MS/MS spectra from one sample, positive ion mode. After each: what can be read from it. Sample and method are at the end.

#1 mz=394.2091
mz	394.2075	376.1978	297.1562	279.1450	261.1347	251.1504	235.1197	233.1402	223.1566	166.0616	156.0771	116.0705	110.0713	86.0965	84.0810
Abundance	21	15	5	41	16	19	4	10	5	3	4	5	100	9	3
assignment	C18H28N5O5+ (precursor)	C18H26N5O4+ loss of H2O	C13H21N4O4+ loss of C5H7NO	C13H19N4O3+	C13H17N4O2+	C12H19N4O2+	C11H15N4O2+	C12H17N4O+	-	-	-	C5H10NO2+	C5H8N3+	C5H12N+	-
Annotation: Likely formula C18H27N5O5 ([M+H]+, ion C18H28N5O5+). Estimated probability 0.99. Observed at 113 s.
Candidates for C18H27N5O5 [M+H]+, with the chance of each: CC(C)CC(NC=O)C(=O)NC(Cc1cnc[nH]1)C(=O)N1CCCC1C(=O)O (in silico) 0.09; CCC(C)C(NC=O)C(=O)NC(Cc1cnc[nH]1)C(=O)N1CCCC1C(=O)O (in silico) 0.07; something else 0.84

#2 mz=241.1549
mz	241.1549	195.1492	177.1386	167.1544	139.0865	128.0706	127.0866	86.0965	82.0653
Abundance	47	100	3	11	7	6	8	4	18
assignment	C12H21N2O3+ (precursor)	C11H19N2O+ loss of CH2O2	-	C10H19N2+ loss of C2H2O3	C7H11N2O+	C6H10NO2+	C6H11N2O+	-	C5H8N+
Annotation: Likely formula C12H20N2O3 ([M+H]+, ion C12H21N2O3+). Likely class: Carboxylic acids and derivatives. Estimated probability 0.95. Observed at 114 s.
Candidates for C12H20N2O3 [M+H]+, with the chance of each: CCC(C)C(NC(=O)C1=NCCCC1)C(=O)O (in silico) 0.13; CC(C)CC(NC(=O)C1=NCCCC1)C(=O)O (in silico) 0.05; CCC(C)C(NC(=O)C(C)=C1CNC1)C(=O)O 0.03; something else 0.79

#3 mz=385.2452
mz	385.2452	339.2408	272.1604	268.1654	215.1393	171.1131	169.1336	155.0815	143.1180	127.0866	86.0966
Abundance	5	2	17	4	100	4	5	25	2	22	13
assignment	C18H33N4O5+ (precursor)	-	C12H22N3O4+	-	C10H19N2O3+	C8H15N2O2+	C9H17N2O+	C7H11N2O2+	-	C6H11N2O+	C5H12N+
Annotation: Likely formula C18H32N4O5 ([M+H]+, ion C18H33N4O5+). Likely class: Polypeptides. Estimated probability 1.00. Observed at 115 s.
Candidates for C18H32N4O5 [M+H]+, with the chance of each: CCC(C)C(N)C(=O)NCC(=O)N1CCCC1C(=O)NC(C(=O)O)C(C)C (in silico) 0.11; CC(C)CC(N)C(=O)NCC(=O)N1CCCC1C(=O)NC(C(=O)O)C(C)C (in silico) 0.11; something else 0.78

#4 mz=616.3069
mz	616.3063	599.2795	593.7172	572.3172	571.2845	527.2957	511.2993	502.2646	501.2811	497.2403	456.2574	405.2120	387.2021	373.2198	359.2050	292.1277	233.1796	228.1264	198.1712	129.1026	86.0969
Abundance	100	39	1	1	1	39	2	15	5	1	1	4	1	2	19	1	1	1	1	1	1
assignment	C27H43N7NaO8+ (precursor)	C27H40N6NaO8+ loss of NH3	-	-	-	-	-	-	-	-	-	-	-	-	-	-	-	-	-	-	-
Annotation: Likely formula C27H43N7O8 ([M+Na]+, ion C27H43N7NaO8+). Likely class: Polypeptides. Estimated probability 1.00. Observed at 115 s.

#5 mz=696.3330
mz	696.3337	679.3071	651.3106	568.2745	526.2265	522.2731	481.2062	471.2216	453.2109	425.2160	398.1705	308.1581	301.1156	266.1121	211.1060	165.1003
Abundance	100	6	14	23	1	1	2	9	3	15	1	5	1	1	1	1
assignment	C32H47N7NaO9+ (precursor)	C32H44N6NaO9+ loss of NH3	C31H44N6NaO8+ loss of CH3NO	-	-	-	-	-	-	-	-	-	-	-	-	-
Annotation: Likely formula C32H47N7O9 ([M+Na]+, ion C32H47N7NaO9+). Estimated probability 1.00. Observed at 116 s.
Candidates for C32H47N7O9 [M+Na]+, with the chance of each: CC(N)C(=O)NC(C(=O)N1CCCC1C(=O)NC(Cc1ccc(O)cc1)C(=O)N1CCCC1C(=O)NC(CCC(N)=O)C(=O)O)C(C)C 0.43; CC(=O)NCCCCC(N)C(=O)N1CCCC1C(=O)NC(Cc1ccc(O)cc1)C(=O)N1CCCC1C(=O)NC(CCC(N)=O)C(=O)O (in silico) 0.05; something else 0.52

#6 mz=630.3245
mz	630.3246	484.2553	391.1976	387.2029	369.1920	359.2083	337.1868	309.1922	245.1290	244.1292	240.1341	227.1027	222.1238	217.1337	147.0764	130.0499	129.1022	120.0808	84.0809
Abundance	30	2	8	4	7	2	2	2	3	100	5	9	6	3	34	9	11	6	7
assignment	C30H44N7O8+ (precursor)	-	C19H27N4O5+	-	-	-	-	-	-	C10H18N3O4+	C11H18N3O3+	C10H15N2O4+	C11H16N3O2+	-	C5H11N2O3+	C5H8NO3+	C6H13N2O+	C8H10N+	C5H10N+
Annotation: Likely formula C30H43N7O8 ([M+H]+, ion C30H44N7O8+). Likely class: Polypeptides. Estimated probability 0.98. Observed at 117 s.
Candidates for C30H43N7O8 [M+H]+, with the chance of each: NCCCCC(NC(=O)C1CCC(=O)N1)C(=O)NC(Cc1ccccc1)C(=O)N1CCCC1C(=O)NC(CCC(N)=O)C(=O)O (in silico) 0.23; something else 0.77

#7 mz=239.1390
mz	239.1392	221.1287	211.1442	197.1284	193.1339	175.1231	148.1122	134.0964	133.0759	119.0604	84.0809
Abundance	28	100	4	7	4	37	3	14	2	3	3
assignment	C12H19N2O3+ (precursor)	C12H17N2O2+ loss of H2O	C11H19N2O2+ loss of CO	C10H17N2O2+ loss of C2H2O	-	C11H15N2+ loss of CH2O2 + H2O	-	C9H12N+	-	-	-
Annotation: Likely formula C12H18N2O3 ([M+H]+, ion C12H19N2O3+). Estimated probability 0.82. Observed at 117 s.

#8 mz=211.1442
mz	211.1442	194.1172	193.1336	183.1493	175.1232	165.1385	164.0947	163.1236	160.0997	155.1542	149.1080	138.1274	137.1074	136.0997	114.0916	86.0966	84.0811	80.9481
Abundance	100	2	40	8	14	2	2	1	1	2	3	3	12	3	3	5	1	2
assignment	C11H19N2O2+ (precursor)	-	C11H17N2O+ loss of H2O	C10H19N2O+ loss of CO	C11H15N2+ loss of 2 H2O	C10H17N2+ loss of CH2O2	-	-	-	C9H19N2+ loss of C2O2	C9H13N2+ loss of C2H6O2	C9H16N+ loss of C2H3NO2	C8H13N2+ loss of C3H6O2	-	C6H12NO+ loss of C5H7NO	C5H12N+	-	-
Annotation: Composition C11H19N2O2+; not identified further. Likely class: Diazines. May be an in-source fragment. Estimated probability 1.00. Observed at 118 s.

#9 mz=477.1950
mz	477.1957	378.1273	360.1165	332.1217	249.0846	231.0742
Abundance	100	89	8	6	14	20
assignment	C20H30N4NaO8+ (precursor)	C15H21N3NaO7+ loss of C5H9NO	C15H19N3NaO6+	C14H19N3NaO5+	C10H14N2NaO4+	C10H12N2NaO3+
Annotation: Likely formula C20H30N4O8 ([M+Na]+, ion C20H30N4NaO8+). Likely class: Polypeptides. Estimated probability 0.97. Observed at 118 s.
Candidates for C20H30N4O8 [M+Na]+, with the chance of each: CC(C)C(NC(=O)C(CCC(=O)O)NC(=O)C1CCCN1C(=O)C1CCC(=O)N1)C(=O)O (in silico) 0.15; something else 0.85

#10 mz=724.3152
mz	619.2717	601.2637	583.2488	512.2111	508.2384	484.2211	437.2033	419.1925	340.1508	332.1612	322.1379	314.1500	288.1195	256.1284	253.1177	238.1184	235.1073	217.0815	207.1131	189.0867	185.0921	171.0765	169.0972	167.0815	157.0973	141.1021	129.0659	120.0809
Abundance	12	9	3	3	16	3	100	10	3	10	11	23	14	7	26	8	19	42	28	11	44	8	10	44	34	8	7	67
assignment	C28H39N6O10+	-	-	-	-	-	-	-	-	-	-	C17H20N3O3+	-	C11H18N3O4+	C12H17N2O4+	C11H16N3O3+	C12H15N2O3+	C8H13N2O5+	C11H15N2O2+	C7H13N2O4+	C8H13N2O3+	C7H11N2O3+	C8H13N2O2+	C8H11N2O2+	C7H13N2O2+	C7H13N2O+	C5H9N2O2+	C8H10N+
Annotation: Likely formula C31H45N7O13 ([M+H]+, ion C31H46N7O13+). Estimated probability 0.92. Observed at 118 s.

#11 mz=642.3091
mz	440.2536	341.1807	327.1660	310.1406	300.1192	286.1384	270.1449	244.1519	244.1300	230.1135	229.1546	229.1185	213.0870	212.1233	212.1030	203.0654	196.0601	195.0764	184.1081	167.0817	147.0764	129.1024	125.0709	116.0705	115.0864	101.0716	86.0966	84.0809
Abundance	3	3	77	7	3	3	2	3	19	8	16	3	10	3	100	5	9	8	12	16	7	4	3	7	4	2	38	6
assignment	-	-	-	-	-	-	-	-	-	C9H16N3O4+	C11H21N2O3+	-	C9H13N2O4+	-	C9H14N3O3+	C7H11N2O5+	C9H10NO4+	C9H11N2O3+	C8H14N3O2+	C8H11N2O2+	C5H11N2O3+	-	-	C5H10NO2+	-	-	C5H12N+	C5H10N+
Annotation: Composition C27H44N7O11+; not identified further. Likely class: Polypeptides. Estimated probability 0.99. Observed at 118 s.

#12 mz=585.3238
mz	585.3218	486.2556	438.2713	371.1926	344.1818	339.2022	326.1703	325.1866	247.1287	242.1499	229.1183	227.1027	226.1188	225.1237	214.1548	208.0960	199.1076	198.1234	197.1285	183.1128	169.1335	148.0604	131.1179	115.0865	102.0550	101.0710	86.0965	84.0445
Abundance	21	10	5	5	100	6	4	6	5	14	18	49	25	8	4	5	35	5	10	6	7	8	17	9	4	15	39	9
assignment	C26H45N6O9+ (precursor)	C21H36N5O8+ loss of C5H9NO	-	C16H27N4O6+	C15H26N3O6+	-	-	-	C10H19N2O5+	C11H20N3O3+	C10H17N2O4+	C10H15N2O4+	C10H16N3O3+	C11H17N2O3+	C10H20N3O2+	C11H14NO3+	C9H15N2O3+	C9H16N3O2+	C10H17N2O2+	C9H15N2O2+	C9H17N2O+	C5H10NO4+	C6H15N2O+	C5H11N2O+	C4H8NO2+	C4H9N2O+	C5H12N+	C4H6NO+
Annotation: Likely formula C26H44N6O9 ([M+H]+, ion C26H45N6O9+). Likely class: Carboxylic acids and derivatives. Estimated probability 0.94. Observed at 119 s.
Candidates for C26H44N6O9 [M+H]+, with the chance of each: CC(C)CC(N)C(=O)NC(CCC(N)=O)C(=O)N1CCCC1C(=O)NC(CCC(=O)O)C(=O)NC(C(=O)O)C(C)C (in silico) 0.11; CCC(C)C(N)C(=O)NC(CCC(N)=O)C(=O)N1CCCC1C(=O)NC(CCC(=O)O)C(=O)NC(C(=O)O)C(C)C (in silico) 0.07; something else 0.82

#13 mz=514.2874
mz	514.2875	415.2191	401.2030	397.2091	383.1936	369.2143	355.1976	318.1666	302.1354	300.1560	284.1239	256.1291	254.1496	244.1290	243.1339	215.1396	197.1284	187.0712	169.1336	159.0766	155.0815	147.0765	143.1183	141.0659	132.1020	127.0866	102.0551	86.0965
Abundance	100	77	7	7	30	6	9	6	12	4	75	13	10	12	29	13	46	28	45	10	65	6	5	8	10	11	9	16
assignment	C23H40N5O8+ (precursor)	C18H31N4O7+ loss of C5H9NO	C17H29N4O7+	C18H29N4O6+	C17H27N4O6+	C17H29N4O5+	C16H27N4O5+	C13H24N3O6+	C12H20N3O6+	C13H22N3O5+	C12H18N3O5+	C11H18N3O4+	C12H20N3O3+	C10H18N3O4+	C11H19N2O4+	C10H19N2O3+	C10H17N2O2+	C7H11N2O4+	C9H17N2O+	C6H11N2O3+	C7H11N2O2+	C5H11N2O3+	C7H15N2O+	C6H9N2O2+	C6H14NO2+	C6H11N2O+	C4H8NO2+	C5H12N+
Annotation: Likely formula C23H39N5O8 ([M+H]+, ion C23H40N5O8+). Estimated probability 0.95. Observed at 120 s.

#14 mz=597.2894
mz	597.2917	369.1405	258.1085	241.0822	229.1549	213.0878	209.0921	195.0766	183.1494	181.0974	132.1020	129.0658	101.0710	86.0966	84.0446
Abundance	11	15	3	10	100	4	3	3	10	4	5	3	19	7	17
assignment	C26H41N6O10+ (precursor)	C15H21N4O7+	-	-	C11H21N2O3+	-	-	-	C10H19N2O+	C9H13N2O2+	C6H14NO2+	-	C4H9N2O+	C5H12N+	C4H6NO+
Annotation: Likely formula C26H40N6O10 ([M+H]+, ion C26H41N6O10+). Estimated probability 0.96. Observed at 120 s.
Candidates for C26H40N6O10 [M+H]+, with the chance of each: CCC(C)C(NC(=O)C1CCCN1C(=O)C(CCC(N)=O)NC(=O)C(CCC(=O)O)NC(=O)C1CCC(=O)N1)C(=O)O (in silico) 0.11; CC(C)CC(NC(=O)C1CCCN1C(=O)C(CCC(N)=O)NC(=O)C(CCC(=O)O)NC(=O)C1CCC(=O)N1)C(=O)O (in silico) 0.03; something else 0.86

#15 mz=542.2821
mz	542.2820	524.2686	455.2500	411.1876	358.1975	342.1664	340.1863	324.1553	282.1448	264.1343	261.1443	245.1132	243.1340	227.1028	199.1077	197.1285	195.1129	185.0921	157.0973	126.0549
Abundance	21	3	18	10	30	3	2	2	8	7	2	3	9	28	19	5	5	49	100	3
assignment	C24H40N5O9+ (precursor)	-	C21H35N4O7+ loss of C3H5NO2	C18H27N4O7+	C16H28N3O6+	-	-	-	C13H20N3O4+	C13H18N3O3+	-	-	C11H19N2O4+	C10H15N2O4+	C9H15N2O3+	C10H17N2O2+	C10H15N2O2+	C8H13N2O3+	C7H13N2O2+	-
Annotation: Likely formula C24H39N5O9 ([M+H]+, ion C24H40N5O9+). Likely class: Polypeptides. Estimated probability 1.00. Observed at 121 s.
Candidates for C24H39N5O9 [M+H]+, with the chance of each: CC(C)CC(NC(=O)C(CCC(=O)O)NC(=O)C1CCCN1C(=O)C1CCCN1C(=O)C(N)CO)C(=O)O (in silico) 0.12; CCC(C)C(NC(=O)C(CCC(=O)O)NC(=O)C1CCCN1C(=O)C1CCCN1C(=O)C(N)CO)C(=O)O (in silico) 0.08; something else 0.80

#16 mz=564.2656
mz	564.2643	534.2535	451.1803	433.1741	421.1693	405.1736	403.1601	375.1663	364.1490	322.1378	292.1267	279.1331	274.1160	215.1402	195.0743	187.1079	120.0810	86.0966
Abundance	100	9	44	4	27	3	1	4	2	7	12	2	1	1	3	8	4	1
assignment	C24H39N5NaO9+ (precursor)	C23H37N5NaO8+ loss of CH2O	-	-	C17H26N4NaO7+	C17H26N4NaO6+	-	-	-	C13H21N3NaO5+	-	-	-	-	C7H12N2NaO3+	C8H15N2O3+	C8H10N+	-
Annotation: Likely formula C24H39N5O9 ([M+Na]+, ion C24H39N5NaO9+). Likely class: Polypeptides. This ion alone may not settle the call. Estimated probability 0.92. Observed at 121 s.

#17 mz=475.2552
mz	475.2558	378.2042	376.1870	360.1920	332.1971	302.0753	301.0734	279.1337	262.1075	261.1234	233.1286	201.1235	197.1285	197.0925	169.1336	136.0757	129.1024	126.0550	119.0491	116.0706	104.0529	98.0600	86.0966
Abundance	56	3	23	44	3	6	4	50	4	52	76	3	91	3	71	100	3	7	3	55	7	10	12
assignment	C24H35N4O6+ (precursor)	-	C19H26N3O5+ loss of C5H9NO	C19H26N3O4+	-	-	-	C14H19N2O4+	C14H16NO4+	C14H17N2O3+	C13H17N2O2+	-	C10H17N2O2+	-	C9H17N2O+	C8H10NO+	-	C6H8NO2+	-	C5H10NO2+	-	C5H8NO+	C5H12N+
Annotation: Likely formula C24H34N4O6 ([M+H]+, ion C24H35N4O6+). Likely class: Polypeptides. Estimated probability 1.00. Observed at 122 s.
Candidates for C24H34N4O6 [M+H]+, with the chance of each: CC(C)C(N)C(=O)N1CCCC1C(=O)NC(Cc1ccc(O)cc1)C(=O)N1CCCC1C(=O)O (in silico) 0.23; something else 0.77

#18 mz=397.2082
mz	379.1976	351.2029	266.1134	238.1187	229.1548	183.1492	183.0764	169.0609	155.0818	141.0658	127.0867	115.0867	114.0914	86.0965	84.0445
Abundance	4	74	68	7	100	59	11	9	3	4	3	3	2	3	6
assignment	-	C17H27N4O4+ loss of CH2O2	C12H16N3O4+	C11H16N3O3+	C11H21N2O3+	C10H19N2O+	C8H11N2O3+	C7H9N2O3+	-	C6H9N2O2+	-	-	-	-	C4H6NO+
Annotation: Likely formula C18H28N4O6 ([M+H]+, ion C18H29N4O6+). Likely class: Polypeptides. Estimated probability 0.96. Observed at 123 s.
Candidates for C18H28N4O6 [M+H]+, with the chance of each: CCC(C)C(NC(=O)C1CCCN1C(=O)CNC(=O)C1CCC(=O)N1)C(=O)O (in silico) 0.18; CC(C)CC(NC(=O)C1CCCN1C(=O)CNC(=O)C1CCC(=O)N1)C(=O)O (in silico) 0.05; something else 0.77

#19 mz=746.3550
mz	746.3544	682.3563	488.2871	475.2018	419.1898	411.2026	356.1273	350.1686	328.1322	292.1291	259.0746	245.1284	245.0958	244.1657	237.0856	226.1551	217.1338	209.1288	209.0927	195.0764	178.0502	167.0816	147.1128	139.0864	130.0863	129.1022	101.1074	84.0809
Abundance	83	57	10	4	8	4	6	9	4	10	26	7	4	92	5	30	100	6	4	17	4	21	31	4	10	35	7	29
assignment	C35H52N7O9S+ (precursor)	-	-	-	-	-	-	-	-	C14H18N3O4+	-	C14H17N2O2+	-	C11H22N3O3+	-	C11H20N3O2+	C13H17N2O+	C11H17N2O2+	C10H13N2O3+	C9H11N2O3+	-	C8H11N2O2+	C6H15N2O2+	C7H11N2O+	C6H12NO2+	C6H13N2O+	C5H13N2+	C5H10N+
Annotation: Likely formula C35H51N7O9S ([M+H]+, ion C35H52N7O9S+). Likely class: Polypeptides. Estimated probability 0.96. Observed at 123 s.
Candidates for C35H51N7O9S [M+H]+, with the chance of each: CS(=O)CCC(NC(=O)C1CCC(=O)N1)C(=O)N1CCCC1C(=O)NC(Cc1ccccc1)C(=O)N1CCCC1C(=O)NC(CCCCN)C(=O)O (in silico) 0.21; something else 0.79

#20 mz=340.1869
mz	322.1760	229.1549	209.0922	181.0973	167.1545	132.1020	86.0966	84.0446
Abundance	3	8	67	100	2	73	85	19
assignment	-	C11H21N2O3+	C10H13N2O3+	C9H13N2O2+	-	C6H14NO2+	C5H12N+	C4H6NO+
Annotation: Likely formula C16H25N3O5 ([M+H]+, ion C16H26N3O5+). Estimated probability 0.74. Observed at 123 s.
Candidates for C16H25N3O5 [M+H]+, with the chance of each: CC(C)CC(NC(=O)C1CCCN1C(=O)C1CCC(=O)N1)C(=O)O (in silico) 0.08; CCC(C)C(NC(=O)C1CCCN1C(=O)C1CCC(=O)N1)C(=O)O (in silico) 0.06; something else 0.86

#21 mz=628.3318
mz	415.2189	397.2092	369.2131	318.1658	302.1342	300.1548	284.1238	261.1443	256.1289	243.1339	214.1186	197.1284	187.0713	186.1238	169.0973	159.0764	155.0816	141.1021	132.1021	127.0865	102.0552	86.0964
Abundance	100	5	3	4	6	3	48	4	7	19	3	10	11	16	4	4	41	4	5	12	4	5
assignment	C18H31N4O7+	C18H29N4O6+	-	C13H24N3O6+	C12H20N3O6+	-	C12H18N3O5+	-	C11H18N3O4+	C11H19N2O4+	-	C10H17N2O2+	C7H11N2O4+	C8H16N3O2+	C8H13N2O2+	C6H11N2O3+	C7H11N2O2+	-	C6H14NO2+	C6H11N2O+	C4H8NO2+	C5H12N+
Annotation: Likely formula C27H45N7O10 ([M+H]+, ion C27H46N7O10+). Estimated probability 0.97. Observed at 125 s.
Candidates for C27H45N7O10 [M+H]+, with the chance of each: CCC(C)C(NC(=O)C(CCC(=O)O)NC(=O)CNC(=O)C1CCCN1C(=O)C(NC(=O)C(N)CC(N)=O)C(C)C)C(=O)O (in silico) 0.08; CC(C)CC(NC(=O)C(CCC(=O)O)NC(=O)CNC(=O)C1CCCN1C(=O)C(NC(=O)C(N)CC(N)=O)C(C)C)C(=O)O (in silico) 0.03; something else 0.89

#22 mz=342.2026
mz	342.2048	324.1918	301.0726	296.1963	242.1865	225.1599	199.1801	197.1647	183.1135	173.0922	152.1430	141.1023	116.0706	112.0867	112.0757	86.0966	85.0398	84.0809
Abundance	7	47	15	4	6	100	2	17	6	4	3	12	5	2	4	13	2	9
assignment	C16H28N3O5+ (precursor)	C16H26N3O4+ loss of H2O	-	C15H26N3O3+ loss of CH2O2	C12H24N3O2+	C12H21N2O2+	-	C11H21N2O+	C9H15N2O2+	-	-	C7H13N2O+	C5H10NO2+	-	C6H10NO+	C5H12N+	-	C5H10N+
Annotation: Likely formula C16H27N3O5 ([M+H]+, ion C16H28N3O5+). Estimated probability 0.88. Observed at 126 s.

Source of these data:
Sample origin: Bacillus
MS platform: Q Exactive
Study design: Bacillus strain 6639 was grown on solid medium at two temperatures, 30 C and 37 C, to compare its metabolite profiles. Uninoculated medium runs serve as controls.
Setting: 37 C incubation
Medium: M solid medium
Strain: 6639
Study: Bacillus 6639
Tags: Bacillus 6639
